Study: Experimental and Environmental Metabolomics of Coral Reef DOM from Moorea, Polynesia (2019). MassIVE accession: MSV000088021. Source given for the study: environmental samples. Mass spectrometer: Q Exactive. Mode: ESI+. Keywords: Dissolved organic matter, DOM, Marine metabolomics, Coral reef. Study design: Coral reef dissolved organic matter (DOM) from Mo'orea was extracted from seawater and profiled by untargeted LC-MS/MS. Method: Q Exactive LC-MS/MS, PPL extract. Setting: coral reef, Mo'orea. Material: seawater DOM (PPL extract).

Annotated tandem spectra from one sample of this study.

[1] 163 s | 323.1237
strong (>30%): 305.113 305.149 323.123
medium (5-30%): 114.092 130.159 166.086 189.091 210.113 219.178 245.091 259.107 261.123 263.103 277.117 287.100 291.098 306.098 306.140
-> The ion is C15H19N2O6+. Estimated probability 0.99.
Peak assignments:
114.092 C6H12NO+
166.086 C9H12NO2+
189.091 C12H13O2+
210.113 C11H16NO3+
245.091 C13H13N2O3+
261.123 C14H17N2O3+
263.103 C13H15N2O4+
291.098 C14H15N2O5+
305.113 C15H17N2O5+
306.098 C15H16NO6+
323.123 C15H19N2O6+ (precursor)

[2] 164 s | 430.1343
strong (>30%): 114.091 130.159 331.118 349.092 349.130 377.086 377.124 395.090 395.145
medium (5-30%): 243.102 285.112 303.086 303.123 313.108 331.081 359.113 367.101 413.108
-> The ion is C18H24NO11+. Estimated probability 0.99.
Peak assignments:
243.102 C15H15O3+
285.112 C17H17O4+
303.086 C16H15O6+
303.123 C17H19O5+
331.081 C17H15O7+
349.092 C17H17O8+
377.086 C18H17O9+
413.108 C18H21O11+

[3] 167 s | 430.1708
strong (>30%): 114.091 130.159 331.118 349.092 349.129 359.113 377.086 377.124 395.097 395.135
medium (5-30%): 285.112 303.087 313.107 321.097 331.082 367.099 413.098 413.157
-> The ion is C19H28NO10+. Estimated probability 0.99.
Peak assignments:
285.112 C17H17O4+
303.087 C16H15O6+
313.107 C18H17O5+
321.097 C16H17O7+
331.082 C17H15O7+
331.118 C18H19O6+
349.092 C17H17O8+
349.129 C18H21O7+
359.113 C19H19O7+
377.124 C19H21O8+

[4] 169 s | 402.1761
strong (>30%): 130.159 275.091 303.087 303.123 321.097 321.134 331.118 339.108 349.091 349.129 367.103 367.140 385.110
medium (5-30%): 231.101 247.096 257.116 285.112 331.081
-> The ion is C18H28NO9+. Estimated probability 0.99.
Peak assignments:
275.091 C15H15O5+
285.112 C17H17O4+
303.087 C16H15O6+
303.123 C17H19O5+
321.097 C16H17O7+
321.134 C17H21O6+
331.118 C18H19O6+
339.108 C16H19O8+
349.129 C18H21O7+

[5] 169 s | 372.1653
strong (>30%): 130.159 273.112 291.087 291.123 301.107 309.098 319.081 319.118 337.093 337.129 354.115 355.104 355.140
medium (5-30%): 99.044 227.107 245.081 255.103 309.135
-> The ion is C17H26NO8+. Estimated probability 1.00.
Peak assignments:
99.044 C5H7O2+
227.107 C15H15O2+
245.081 C14H13O4+
255.103 C16H15O3+
273.112 C16H17O4+
291.087 C15H15O6+
291.123 C16H19O5+
301.107 C17H17O5+
309.098 C15H17O7+
319.118 C17H19O6+
337.129 C17H21O7+
355.140 C17H23O8+

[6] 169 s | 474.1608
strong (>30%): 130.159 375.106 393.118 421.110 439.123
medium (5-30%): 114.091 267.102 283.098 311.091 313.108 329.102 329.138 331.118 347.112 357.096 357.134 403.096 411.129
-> The ion is C20H28NO12+. Estimated probability 0.99.
Peak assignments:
267.102 C17H15O3+
283.098 C17H15O4+
311.091 C18H15O5+
313.108 C18H17O5+
329.102 C18H17O6+
329.138 C19H21O5+
331.118 C18H19O6+
347.112 C18H19O7+
393.118 C19H21O9+
411.129 C19H23O10+
439.123 C20H23O11+

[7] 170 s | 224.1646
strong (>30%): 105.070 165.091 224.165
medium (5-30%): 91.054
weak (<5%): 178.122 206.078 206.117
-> The ion is C13H22NO2+. Estimated probability 1.00.
Peak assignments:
91.054 C7H7+
105.070 C8H9+
165.091 C10H13O2+
224.165 C13H22NO2+ (precursor)

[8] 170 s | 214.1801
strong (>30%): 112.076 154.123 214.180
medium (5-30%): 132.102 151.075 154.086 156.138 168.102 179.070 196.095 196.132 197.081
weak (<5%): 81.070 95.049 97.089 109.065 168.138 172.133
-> The ion is C12H24NO2+. Estimated probability 0.99.
Peak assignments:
81.070 C6H9+
95.049 C6H7O+
109.065 C7H9O+
112.076 C6H10NO+
132.102 C6H14NO2+
154.123 C9H16NO+
156.138 C9H18NO+
168.138 C10H18NO+
172.133 C9H18NO2+
214.180 C12H24NO2+ (precursor)

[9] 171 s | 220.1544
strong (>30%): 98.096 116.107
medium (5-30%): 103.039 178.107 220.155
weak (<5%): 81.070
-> The ion is C10H22NO4+. Estimated probability 1.00.
Peak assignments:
98.096 C6H12N+
103.039 C4H7O3+
116.107 C6H14NO+
178.107 C7H16NO4+
220.155 C10H22NO4+ (precursor)

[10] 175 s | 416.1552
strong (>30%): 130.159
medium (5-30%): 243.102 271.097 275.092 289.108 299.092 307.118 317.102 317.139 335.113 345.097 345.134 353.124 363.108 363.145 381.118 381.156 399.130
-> The ion is C18H26NO10+. Estimated probability 0.99.
Peak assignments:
243.102 C15H15O3+
271.097 C16H15O4+
275.092 C15H15O5+
289.108 C16H17O5+
299.092 C17H15O5+
307.118 C16H19O6+
317.102 C17H17O6+
335.113 C17H19O7+
345.097 C18H17O7+
353.124 C17H21O8+
363.108 C18H19O8+
381.118 C18H21O9+
399.130 C18H23O10+

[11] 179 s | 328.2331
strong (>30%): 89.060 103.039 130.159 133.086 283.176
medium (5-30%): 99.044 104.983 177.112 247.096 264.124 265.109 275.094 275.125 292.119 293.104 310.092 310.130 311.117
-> The ion is C14H34NO7+. Likely class: Organooxygen compounds. Estimated probability 0.95.
Peak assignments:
89.060 C4H9O2+
99.044 C5H7O2+
103.039 C4H7O3+
104.983 C2HO5+
133.086 C6H13O3+
177.112 C8H17O4+
283.176 C12H27O7+

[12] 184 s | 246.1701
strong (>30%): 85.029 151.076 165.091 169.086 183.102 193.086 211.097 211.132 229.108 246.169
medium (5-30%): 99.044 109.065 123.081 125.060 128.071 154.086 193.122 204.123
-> The ion is C12H24NO4+. Estimated probability 0.97.
Peak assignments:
85.029 C4H5O2+
99.044 C5H7O2+
109.065 C7H9O+
123.081 C8H11O+
125.060 C7H9O2+
151.076 C9H11O2+
165.091 C10H13O2+
169.086 C9H13O3+
183.102 C10H15O3+
193.122 C12H17O2+
204.123 C9H18NO4+
211.132 C12H19O3+
246.169 C12H24NO4+ (precursor)

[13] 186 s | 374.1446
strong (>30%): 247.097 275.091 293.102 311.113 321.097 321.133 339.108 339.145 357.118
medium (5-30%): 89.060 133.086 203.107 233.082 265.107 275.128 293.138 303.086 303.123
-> Likely formula C16H20O9 ([M+NH4]+, ion C16H24NO9+). Estimated probability 0.97.
Peak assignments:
89.060 C4H9O2+
133.086 C6H13O3+
203.107 C13H15O2+
233.082 C13H13O4+
247.097 C14H15O4+
265.107 C14H17O5+
275.091 C15H15O5+
293.102 C15H17O6+
303.086 C16H15O6+
311.113 C15H19O7+
321.097 C16H17O7+
339.108 C16H19O8+
357.118 C16H21O9+

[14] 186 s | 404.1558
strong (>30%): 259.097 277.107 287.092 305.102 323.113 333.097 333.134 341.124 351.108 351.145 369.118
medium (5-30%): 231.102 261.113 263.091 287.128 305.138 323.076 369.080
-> Likely formula C17H22O10 ([M+NH4]+, ion C17H26NO10+). Estimated probability 0.97.
Peak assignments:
231.102 C14H15O3+
259.097 C15H15O4+
261.113 C15H17O4+
263.091 C14H15O5+
277.107 C15H17O5+
287.092 C16H15O5+
305.102 C16H17O6+
323.076 C15H15O8+
323.113 C16H19O7+
333.097 C17H17O7+
341.124 C16H21O8+
351.108 C17H19O8+
369.118 C17H21O9+

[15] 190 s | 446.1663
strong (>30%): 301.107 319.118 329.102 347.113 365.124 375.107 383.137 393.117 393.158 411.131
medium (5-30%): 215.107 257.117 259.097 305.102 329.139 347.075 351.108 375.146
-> Likely formula C19H24O11 ([M+NH4]+, ion C19H28NO11+). Estimated probability 0.98.
Peak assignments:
215.107 C14H15O2+
257.117 C16H17O3+
301.107 C17H17O5+
305.102 C16H17O6+
319.118 C17H19O6+
329.102 C18H17O6+
347.113 C18H19O7+
351.108 C17H19O8+
365.124 C18H21O8+
375.107 C19H19O8+
393.117 C19H21O9+

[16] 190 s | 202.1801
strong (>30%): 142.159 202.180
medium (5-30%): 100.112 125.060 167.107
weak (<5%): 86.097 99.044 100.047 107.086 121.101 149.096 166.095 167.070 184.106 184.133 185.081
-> Likely formula C11H23NO2 ([M+H]+, ion C11H24NO2+). Estimated probability 0.98.
Peak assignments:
86.097 C5H12N+
99.044 C5H7O2+
100.112 C6H14N+
142.159 C9H20N+
202.180 C11H24NO2+ (precursor)

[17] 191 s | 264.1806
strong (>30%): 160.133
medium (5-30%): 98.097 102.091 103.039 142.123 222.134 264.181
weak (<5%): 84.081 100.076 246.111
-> The ion is C12H26NO5+. Estimated probability 0.97.
Peak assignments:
98.097 C6H12N+
102.091 C5H12NO+
103.039 C4H7O3+
142.123 C8H16NO+
160.133 C8H18NO2+
222.134 C9H20NO5+
264.181 C12H26NO5+ (precursor)

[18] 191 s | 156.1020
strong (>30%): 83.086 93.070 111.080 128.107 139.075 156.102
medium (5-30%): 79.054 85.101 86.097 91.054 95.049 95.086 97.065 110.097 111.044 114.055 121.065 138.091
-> The ion is C8H14NO2+. Estimated probability 1.00.
Peak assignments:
79.054 C6H7+
83.086 C6H11+
85.101 C6H13+
86.097 C5H12N+
91.054 C7H7+
93.070 C7H9+
95.049 C6H7O+
95.086 C7H11+
97.065 C6H9O+
110.097 C7H12N+
111.044 C6H7O2+
111.080 C7H11O+
114.055 C5H8NO2+
121.065 C8H9O+
128.107 C7H14NO+
138.091 C8H12NO+
139.075 C8H11O2+
156.102 C8H14NO2+ (precursor)

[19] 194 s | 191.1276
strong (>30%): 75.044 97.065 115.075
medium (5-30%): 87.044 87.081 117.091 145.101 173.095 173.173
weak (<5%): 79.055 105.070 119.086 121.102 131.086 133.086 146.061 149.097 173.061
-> The ion is C9H19O4+. Estimated probability 1.00.
Peak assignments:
75.044 C3H7O2+
79.055 C6H7+
87.044 C4H7O2+
87.081 C5H11O+
97.065 C6H9O+
105.070 C8H9+
115.075 C6H11O2+
117.091 C6H13O2+

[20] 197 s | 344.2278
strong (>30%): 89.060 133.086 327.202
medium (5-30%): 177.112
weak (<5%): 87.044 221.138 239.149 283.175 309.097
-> heptaethylene glycol, OCCOCCOCCOCCOCCOCCOCCO; C14H30O8, [M+NH4]+. No standard was run. Likely class: Organooxygen compounds. Estimated probability 0.96.
Structure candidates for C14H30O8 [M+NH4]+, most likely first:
heptaethylene glycol, OCCOCCOCCOCCOCCOCCOCCO (96%)
something else (4%)
Peak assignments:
89.060 C4H9O2+
133.086 C6H13O3+
177.112 C8H17O4+
327.202 C14H31O8+
